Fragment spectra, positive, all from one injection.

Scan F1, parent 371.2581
data = {81.0700: (7, "C6H9+"), 95.0855: (10, "C7H11+"), 105.0703: (6, "C8H9+"), 107.0854: (6, "C8H11+"), 157.1008: (7, "C12H13+"), 159.1171: (10, "C12H15+"), 169.1011: (6, "C13H13+"), 175.1115: (6, "C12H15O+"), 197.1323: (11, "C15H17+"), 209.1322: (7, "C16H17+"), 211.1486: (9, "C16H19+"), 225.1633: (7, "C17H21+"), 227.1429: (11, "C16H19O+"), 241.1582: (7, "C17H21O+"), 253.1588: (7, "C18H21O+"), 311.2004: (8, "C21H27O2+"), 317.2262: (19, "C24H29+"), 335.2367: (60, "C24H31O+"), 336.2396: 7, 353.2474: (100, "C24H33O2+"), 354.2504: 13, 371.2581: (86, "precursor")}
Call: Composition C24H35O3+; not identified further. Observed at 277 s.

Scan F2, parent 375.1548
data = {64.9215: 3, 135.9911: 5, 213.1014: (7, "C13H13N2O+"), 255.1135: (23, "C15H15N2O2+"), 272.1157: (21, "C15H16N2O3+•"), 273.1221: 20, 275.7846: 4, 287.1393: (45, "C16H19N2O3+"), 315.1331: (20, "C17H19N2O4+"), 329.1498: (5, "C18H21N2O4+"), 332.1367: (30, "C17H20N2O5+•"), 343.1273: 5, 347.1598: (100, "C18H23N2O5+"), 348.1640: 7, 369.0561: 5, 375.1567: (58, "precursor")}
Call: Likely formula C19H22N2O6 ([M+H]+, ion C19H23N2O6+). Observed at 277 s.
Ranked candidates for C19H22N2O6 [M+H]+: Cc1c(C=O)[nH]c(Cc2[nH]c(C=O)c(C)c2CCC(=O)O)c1CCC(=O)O: 27% | COC(=O)CCc1c(C=O)[nH]c(C=C2NC(=O)C(CCC(=O)O)=C2C)c1C (in silico): 4% | COC(=O)CCc1c(C=C2NC(=O)C(C)=C2CCC(=O)O)[nH]c(C=O)c1C (in silico): 3% | other: 66%

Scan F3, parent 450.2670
data = {93.0699: 16, 107.0856: (18, "C8H11+"), 109.1010: (15, "C8H13+"), 119.0852: (16, "C9H11+"), 121.1011: (24, "C9H13+"), 126.0217: (79, "C2H8NO3S+"), 133.1007: (17, "C10H13+"), 135.1167: (25, "C10H15+"), 147.1169: (34, "C11H15+"), 149.1325: (24, "C11H17+"), 161.1324: (45, "C12H17+"), 163.1113: (16, "C11H15O+"), 173.1328: (15, "C13H17+"), 175.1483: (32, "C13H19+"), 189.1631: (15, "C14H21+"), 201.1636: (48, "C15H21+"), 215.1792: (16, "C16H23+"), 283.2419: (67, "C21H31+"), 288.1259: (15, "C13H22NO4S+"), 307.2408: 28, 325.2521: (81, "C23H33O+"), 450.2676: (100, "precursor")}
Call: [M+H-2H2O]+ of C25H43NO6S; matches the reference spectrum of CC(CC(=O)NCCS(=O)(=O)O)C1CCC2C3C(O)CC4CC(O)CCC4(C)C3CCC12C. Observed at 222 s.

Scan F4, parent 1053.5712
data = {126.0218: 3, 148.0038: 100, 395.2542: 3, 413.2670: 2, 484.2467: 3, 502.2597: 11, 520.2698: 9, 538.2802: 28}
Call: Composition C52H90N2NaO14S2+; not identified further. Observed at 225 s.
Ranked candidates for C26H45NO7S [2M+Na]+: taurohyocholic acid, CC(CCC(=O)NCCS(=O)(=O)O)C1CCC2C3C(O)C(O)C4CC(O)CCC4(C)C3CCC12C: 13% | Taurocholic acid, CC(CCC(=O)NCCS(=O)(=O)O)C1CCC2C3C(O)CC4CC(O)CCC4(C)C3CC(O)C12C: 7% | other: 80%

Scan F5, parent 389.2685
data = {93.0699: (9, "C7H9+"), 95.0855: (17, "C7H11+"), 143.0855: (9, "C11H11+"), 145.1013: (9, "C11H13+"), 159.1169: (10, "C12H15+"), 197.1323: (10, "C15H17+"), 199.1483: (10, "C15H19+"), 209.1325: (15, "C16H17+"), 211.1483: (9, "C16H19+"), 225.1633: (10, "C17H21+"), 227.1431: (16, "C16H19O+"), 235.1482: 16, 245.1535: (21, "C16H21O2+"), 253.1584: 20, 271.1690: (22, "C18H23O2+"), 317.2261: (32, "C24H29+"), 335.2366: (81, "C24H31O+"), 336.2401: 14, 353.2475: (100, "C24H33O2+"), 354.2508: 19, 371.2582: (44, "C24H35O3+"), 389.2686: (20, "precursor")}
Call: Composition C24H37O4+; not identified further. Observed at 276 s.

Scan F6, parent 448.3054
data = {54.0303: 4, 76.0395: (100, "C2H6NO2+"), 85.0651: (9, "C5H9O+"), 105.0697: (10, "C8H9+"), 147.1163: (10, "C11H15+"), 157.1005: (8, "C12H13+"), 159.1169: (13, "C12H15+"), 161.1329: (11, "C12H17+"), 185.1321: (10, "C14H17+"), 215.2395: 5, 227.1434: (6, "C16H19O+"), 319.2401: 24, 337.2511: 38, 355.2620: (29, "C24H35O2+"), 412.2802: 10, 430.2946: (53, "C26H40NO4+")}
Call: Likely formula C26H41NO5 ([M+H]+, ion C26H42NO5+). Observed at 249 s.
Ranked candidates for C26H41NO5 [M+H]+: 7-oxo-glycolithocholate, CC(CCC(=O)NCC(=O)O)C1CCC2C3C(=O)CC4CC(O)CCC4(C)C3CCC12C: 18% | CC(CCC(=O)NCC(=O)O)C1CCC2C3CC(=O)C4CC(O)CCC4(C)C3CCC12C (in silico): 3% | other: 79%

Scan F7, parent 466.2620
data = {95.0855: (6, "C7H11+"), 107.0856: (5, "C8H11+"), 109.1012: (6, "C8H13+"), 119.0855: (5, "C9H11+"), 121.1011: (7, "C9H13+"), 126.0219: (100, "C2H8NO3S+"), 133.1009: (6, "C10H13+"), 145.1010: (6, "C11H13+"), 147.1168: (7, "C11H15+"), 159.1168: (11, "C12H15+"), 161.1322: (9, "C12H17+"), 173.1328: (7, "C13H17+"), 199.1478: (6, "C15H19+"), 215.1430: 9, 281.2261: 18, 295.2438: 9, 299.2373: 6, 305.2262: (13, "C23H29+"), 323.2364: (26, "C23H31O+"), 341.2485: (8, "C23H33O2+"), 448.2497: 11, 466.2597: (15, "precursor")}
Call: Level 3: related to the [M+H-2H2O]+ ion of taurohyocholic acid, CC(CCC(=O)NCCS(=O)(=O)O)C1CCC2C3C(O)C(O)C4CC(O)CCC4(C)C3CCC12C, with -CH2 (-14.0157 Da). That gives C25H40NO5S+. The formula is firmer than the structure. Observed at 200 s.

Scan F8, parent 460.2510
data = {126.0219: (37, "C2H8NO3S+"), 157.1011: (10, "C12H13+"), 169.1008: (6, "C13H13+"), 183.1166: (9, "C14H15+"), 197.1327: (7, "C15H17+"), 199.1478: (14, "C15H19+"), 208.0635: (12, "C7H14NO4S+"), 209.1324: (19, "C16H17+"), 211.1484: (6, "C16H19+"), 223.1481: (8, "C17H19+"), 225.1635: (11, "C17H21+"), 227.1429: (26, "C16H19O+"), 235.1480: (33, "C18H19+"), 249.1633: (5, "C19H21+"), 253.1586: (27, "C18H21O+"), 261.1628: (8, "C20H21+"), 317.2260: (48, "C24H29+"), 318.2298: 6, 335.2365: (100, "C24H31O+"), 336.2399: 14, 378.1730: 8, 460.2513: (33, "precursor")}
Call: Level 3: related to the [M+H-2H2O]+ ion of a known compound, CC(CCC(=O)NCCS(=O)(=O)O)C1CCC2C3C(O)CC4CC(=O)CCC4(C)C3CC(O)C12C, with -H2O (-18.0106 Da). Ion formula C26H38NO4S+. The scaffold is a hypothesis. Observed at 228 s.

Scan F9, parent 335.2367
data = {81.0702: (4, "C6H9+"), 85.0648: (5, "C5H9O+"), 95.0854: (6, "C7H11+"), 107.0855: (4, "C8H11+"), 119.0859: (6, "C9H11+"), 157.1011: (6, "C12H13+"), 183.1158: 5, 199.1481: (5, "C15H19+"), 209.1324: (82, "C16H17+"), 210.1358: 4, 223.1487: (5, "C17H19+"), 225.1641: (4, "C17H21+"), 227.1434: (57, "C16H19O+"), 235.1481: (16, "C18H19+"), 253.1590: (20, "C18H21O+"), 275.1772: 4, 279.1735: (5, "C20H23O+"), 291.2114: (10, "C22H27+"), 293.2250: 4, 317.2270: (65, "C24H29+"), 318.2297: 5, 335.2373: (100, "precursor")}
Call: Ion formula probably C24H31O+. May be an in-source fragment. Observed at 277 s.

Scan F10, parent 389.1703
data = {57.0824: 3, 93.0700: (5, "C7H9+"), 110.0601: (15, "C6H8NO+"), 152.0707: (20, "C8H10NO2+"), 162.0242: 4, 166.0868: (10, "C9H12NO2+"), 210.1122: (35, "C11H16NO3+"), 301.1555: (10, "C17H21N2O3+"), 343.1658: (8, "C19H23N2O4+"), 345.1468: 7, 361.1746: (43, "C19H25N2O5+"), 374.1480: (6, "C19H22N2O6+•"), 389.1702: (100, "precursor")}
Call: Composition C20H25N2O6+; not identified further. Observed at 246 s.
Ranked candidates for C20H24N2O6 [M+H]+: COC(=O)CCc1c(C=O)[nH]c(-c2[nH]c(C=O)c(CCC(=O)OC)c2C)c1C: 6% | COC(=O)CCc1c(Cc2[nH]c(C=O)c(C)c2CCC(=O)O)[nH]c(C=O)c1C: 4% | other: 90%

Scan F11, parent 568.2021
data = {60.0813: 4, 80.9502: 3, 86.0966: (16, "C5H12N+"), 104.1070: (22, "C5H14NO+"), 149.8656: 4, 184.0732: (100, "C9H12O4+•"), 234.0216: 4, 312.7328: 4, 388.8785: 3, 532.1804: (8, "C26H30NO11+"), 550.1909: (12, "C26H32NO12+")}
Call: The ion is best explained as C26H34NO13+. Observed at 229 s.

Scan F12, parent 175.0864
data = {56.9651: 2, 60.0561: 30, 70.0654: (41, "C4H8N+"), 72.0811: 3, 82.0287: 3, 94.0650: (6, "C6H8N+"), 112.0869: 4, 116.0705: 30, 130.0651: (58, "C9H8N+"), 130.0973: 13, 131.0684: 2, 132.0443: (54, "C8H6NO+"), 133.0480: 3, 148.0759: 3, 157.0760: (35, "C10H9N2+"), 158.0601: (100, "C10H8NO+"), 158.0919: 11, 159.0638: 9, 175.0867: (38, "precursor")}
Call: Composition C10H11N2O+; not identified further. May be an in-source fragment. Observed at 27 s.

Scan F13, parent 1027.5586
data = {91.9090: 4, 126.0219: (36, "C2H8NO3S+"), 185.0951: 4, 197.1319: (4, "C15H17+"), 209.1326: 13, 223.1486: (5, "C17H19+"), 225.1640: (5, "C17H21+"), 227.1435: (24, "C16H19O+"), 235.1476: 20, 253.1590: 18, 317.2263: 38, 335.2365: 100, 336.2369: 4, 353.2469: 34, 371.2589: 3, 378.1677: 5, 460.2516: (50, "C26H38NO4S+"), 478.2625: (58, "C26H40NO5S+"), 496.2725: (72, "C26H42NO6S+"), 514.2823: 14, 903.7943: 3, 933.8228: 4}
Call: Composition C52H87N2O14S2+; not identified further. Observed at 229 s.

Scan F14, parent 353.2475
data = {83.0857: (12, "C6H11+"), 95.0855: (13, "C7H11+"), 143.0856: (23, "C11H11+"), 145.1010: (10, "C11H13+"), 157.1014: (11, "C12H13+"), 169.1012: (9, "C13H13+"), 183.1167: (8, "C14H15+"), 197.1323: (8, "C15H17+"), 209.1324: (12, "C16H17+"), 225.1639: (20, "C17H21+"), 227.1431: (10, "C16H19O+"), 235.1481: (57, "C18H19+"), 245.1537: (16, "C16H21O2+"), 249.1634: (8, "C19H21+"), 253.1586: (46, "C18H21O+"), 271.1690: (61, "C18H23O2+"), 272.1728: 8, 285.1847: (17, "C19H25O2+"), 297.1844: (26, "C20H25O2+"), 317.2262: (32, "C24H29+"), 335.2367: (53, "C24H31O+"), 353.2482: (100, "precursor")}
Call: Composition C24H33O2+; not identified further. Observed at 277 s.

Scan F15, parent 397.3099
data = {81.0699: (6, "C6H9+"), 93.0698: (6, "C7H9+"), 95.0856: (19, "C7H11+"), 97.1015: (23, "C7H13+"), 105.0700: (12, "C8H9+"), 107.0855: (13, "C8H11+"), 109.1012: (12, "C8H13+"), 119.0855: (7, "C9H11+"), 133.1011: (6, "C10H13+"), 145.1015: (12, "C11H13+"), 147.1166: (7, "C11H15+"), 159.1167: (8, "C12H15+"), 161.1326: (6, "C12H17+"), 173.1323: (7, "C13H17+"), 187.1480: (6, "C14H19+"), 213.1634: (22, "C16H21+"), 215.1796: (7, "C16H23+"), 241.1945: (7, "C18H25+"), 253.1960: (12, "C19H25+"), 254.2017: 23, 255.2103: (58, "C19H27+"), 397.3097: (100, "precursor")}
Call: Composition C27H41O2+; not identified further. Class: Steroids and steroid derivatives. Observed at 307 s.

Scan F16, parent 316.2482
data = {60.0813: (12, "C3H10N+"), 81.0703: 2, 85.0285: (100, "C4H5O2+"), 135.8324: 2, 169.9121: 2, 179.0336: 3, 257.1750: (5, "C14H25O4+"), 316.2480: (41, "precursor")}
Call: Lipid: CAR 10:0 (C17H33NO4, [M+H]+). Observed at 283 s.

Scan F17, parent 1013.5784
data = {59.0598: (5, "C2H7N2+"), 84.1063: 5, 126.0220: (100, "C2H8NO3S+"), 128.9393: 5, 129.8367: 5, 133.1011: (5, "C10H13+"), 145.1712: 5, 152.9084: 5, 196.8024: 6, 337.2531: (22, "C24H33O+"), 377.9350: 6, 454.0285: 6, 462.2664: (23, "C26H40NO4S+"), 480.2797: 42, 715.9246: 6, 890.0555: 6}
Call: Composition C52H89N2O13S2+; not identified further. Another ion of the same compound would help confirm this. Observed at 226 s.

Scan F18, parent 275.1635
data = {70.9230: 4, 108.1481: 4, 137.0596: (44, "C8H9O2+"), 163.0752: (26, "C10H11O2+"), 168.9905: 9, 177.0910: (100, "C11H13O2+"), 178.0937: 7, 189.0912: (9, "C12H13O2+"), 191.1063: (6, "C12H15O2+"), 201.0910: (7, "C13H13O2+"), 210.9510: 6, 247.2713: 5, 253.0843: 6, 257.1521: 8, 275.1648: (25, "precursor")}
Call: Composition C17H23O3+; not identified further. Observed at 245 s.
Ranked candidates: Cc1cc(O)cc2c1OC(C)(CCCC(C)C(=O)O)CC2 as [M+H-H2O]+: 7% | CC(C=O)=CCCC1(C)CCc2cc(O)cc(C)c2O1 as [M+H]+ (in silico): 6% | CC1(C=O)CCCC2(C)c3cc(O)cc(O)c3CCC12 as [M+H]+ (in silico): 3% | other: 84%

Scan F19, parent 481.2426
data = {85.0284: (7, "C4H5O2+"), 97.0647: (39, "C6H9O+"), 109.0647: (21, "C7H9O+"), 113.0235: 3, 141.0180: (11, "C6H5O4+"), 145.1010: 2, 159.0285: 3, 159.1167: 3, 215.1430: (9, "C15H19O+"), 251.1789: 3, 269.1885: 13, 287.1998: (24, "C19H27O2+"), 305.2103: (100, "C19H29O3+"), 306.2140: 9, 481.2429: (3, "precursor")}
Call: Likely formula C25H36O9 ([M+H]+, ion C25H37O9+). Class: Steroids and steroid derivatives. Observed at 198 s.
Ranked candidates for C25H36O9 [M+H]+: CC12CCC(=O)C=C1CCC1C2CCC2(C)C1CC(O)C2OC1OC(C(=O)O)C(O)C(O)C1O (in silico): 5% | CC12CCC(=O)C=C1CCC1C2CCC2(C)C(O)C(OC3OC(C(=O)O)C(O)C(O)C3O)CC12 (in silico): 5% | other: 90%

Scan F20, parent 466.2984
data = {80.9482: 5, 81.0700: (9, "C6H9+"), 86.0646: 4, 95.0855: (6, "C7H11+"), 100.8720: 5, 107.0853: (6, "C8H11+"), 121.1013: (7, "C9H13+"), 126.0220: (100, "C2H8NO3S+"), 135.1169: (10, "C10H15+"), 149.1324: (8, "C11H17+"), 177.1268: (8, "C12H17O+"), 177.1638: (5, "C13H21+"), 302.1407: 5, 323.2723: (22, "C24H35+"), 341.2852: 33, 466.2975: (47, "precursor")}
Call: Taurolithocholic acid, CC(CCC(=O)NCCS(=O)(=O)O)C1CCC2C3CCC4CC(O)CCC4(C)C3CCC12C or a close isomer (C26H45NO5S, [M+H-H2O]+). Observed at 310 s.
Ranked candidates for C26H45NO5S [M+H-H2O]+: Taurolithocholic acid, CC(CCC(=O)NCCS(=O)(=O)O)C1CCC2C3CCC4CC(O)CCC4(C)C3CCC12C: 48% | CC(CCC(=O)NCCS(=O)(=O)O)C1CCC2C3CCC4CC(O)CCC4(C)C3CC(C)C12: 3% | other: 49%

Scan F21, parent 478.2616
data = {95.0855: (8, "C7H11+"), 126.0218: (65, "C2H8NO3S+"), 157.1011: (13, "C12H13+"), 159.1167: (9, "C12H15+"), 183.1167: (10, "C14H15+"), 185.1323: (9, "C14H17+"), 197.1322: (9, "C15H17+"), 199.1478: (19, "C15H19+"), 208.0636: (16, "C7H14NO4S+"), 209.1322: (19, "C16H17+"), 211.1479: (9, "C16H19+"), 223.1479: (9, "C17H19+"), 225.1635: (10, "C17H21+"), 227.1429: (32, "C16H19O+"), 235.1479: (17, "C18H19+"), 253.1585: (18, "C18H21O+"), 317.2259: (37, "C24H29+"), 335.2364: (100, "C24H31O+"), 336.2399: 10, 353.2473: (26, "C24H33O2+"), 460.2510: (26, "C26H38NO4S+"), 478.2617: (31, "precursor")}
Call: Composition C26H40NO5S+; not identified further. May be an in-source fragment. Observed at 228 s.

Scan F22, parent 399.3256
data = {80.9481: 9, 81.0701: (28, "C6H9+"), 95.0856: (41, "C7H11+"), 105.0701: (10, "C8H9+"), 107.0853: (26, "C8H11+"), 109.1012: (26, "C8H13+"), 119.0854: (20, "C9H11+"), 121.1015: (10, "C9H13+"), 133.1010: (22, "C10H13+"), 135.1168: (26, "C10H15+"), 147.1169: (28, "C11H15+"), 149.1323: (24, "C11H17+"), 161.1326: (28, "C12H17+"), 175.1481: (26, "C13H19+"), 189.1635: (18, "C14H21+"), 201.1638: (8, "C15H21+"), 203.1790: (11, "C15H23+"), 215.1791: (30, "C16H23+"), 243.2107: (18, "C18H27+"), 257.2274: 11, 289.2172: 8, 399.3257: (100, "precursor")}
Call: Composition C27H43O2+; not identified further. Observed at 347 s.
Ranked candidates: 3-hydroxy-5-cholestenoic acid, CC(CCCC(C)C1CCC2C3CC=C4CC(O)CCC4(C)C3CCC12C)C(=O)O as [M+H-H2O]+: 7% | 3beta,7beta-Dihydroxy-5beta-cholestan-26-oic acid, CC(CCCC(C)C1CCC2C3C(O)CC4CC(O)CCC4(C)C3CCC12C)C(=O)O as [M+H-2H2O]+: 6% | other: 87%

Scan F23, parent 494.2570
data = {50.8981: 4, 126.0217: (61, "C2H8NO3S+"), 143.0852: (6, "C11H11+"), 173.0974: 5, 208.0633: (20, "C7H14NO4S+"), 211.1474: (7, "C16H19+"), 213.1275: (7, "C15H17O+"), 227.1427: (9, "C16H19O+"), 245.1532: (7, "C16H21O2+"), 267.1712: 6, 305.2261: (7, "C23H29+"), 315.2111: (10, "C24H27+"), 323.2366: (26, "C23H31O+"), 333.2204: (65, "C24H29O+"), 334.2219: 6, 351.2321: (100, "C24H31O2+"), 352.2350: 9, 369.2409: 48, 422.4890: 6, 458.2367: (7, "C26H36NO4S+"), 476.2466: (38, "C26H38NO5S+"), 494.2570: (69, "precursor")}
Call: Composition C26H40NO6S+; not identified further. Class: Steroids and steroid derivatives. Observed at 216 s.

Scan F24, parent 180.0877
data = {84.9597: 1, 86.0348: 1, 93.0696: 1, 95.0602: (1, "C5H7N2+"), 110.0711: (3, "C5H8N3+"), 124.0505: (2, "C5H6N3O+"), 125.0344: 5, 135.0660: (6, "C6H7N4+"), 138.0658: (4, "C6H8N3O+"), 139.0614: (4, "C5H7N4O+"), 149.0457: (12, "C6H5N4O+"), 151.0613: (11, "C6H7N4O+"), 152.0568: (5, "C5H6N5O+"), 152.0927: (6, "C6H10N5+"), 163.0612: (3, "C7H7N4O+"), 165.0645: (3, "C6H7N5O+•"), 172.9522: 1, 174.9851: 5, 180.0879: (100, "precursor")}
Call: Likely formula C7H9N5O ([M+H]+, ion C7H10N5O+). Observed at 30 s.

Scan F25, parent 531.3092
data = {107.0854: (2, "C8H11+"), 121.1014: (2, "C9H13+"), 126.0219: (100, "C2H8NO3S+"), 157.1008: 4, 177.1273: (3, "C12H17O+"), 199.1479: (2, "C15H19+"), 208.0637: 2, 209.1315: 5, 225.1637: (2, "C17H21+"), 227.1427: (6, "C16H19O+"), 235.1474: 2, 253.1587: 5, 307.2414: 5, 317.2255: 12, 335.2364: 35, 353.2475: 20, 371.2563: 11, 460.2512: (23, "C26H38NO4S+"), 478.2610: (27, "C26H40NO5S+"), 479.2646: 2, 496.2728: (45, "C26H42NO6S+"), 497.2753: 4}
Call: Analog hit: a known compound | CC(CCC(=O)O)C1CCC2C3C(O)CC4CC(NCCS(=O)(=O)O)CCC4(C)C3CCC12C | [M+NH4]+ | delta +13.9793 | +O -H2. Likely C26H43NO7S, observed as [M+NH4]+. The scaffold is a hypothesis. Observed at 229 s.

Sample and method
Organism or sample type: Mus musculus
Acquired on: Q Exactive
Preparation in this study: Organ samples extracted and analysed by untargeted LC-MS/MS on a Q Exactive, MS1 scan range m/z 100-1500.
Sex: female
Title: ABX 3D Mouse Plates 22-28
Tags: 3DMouse
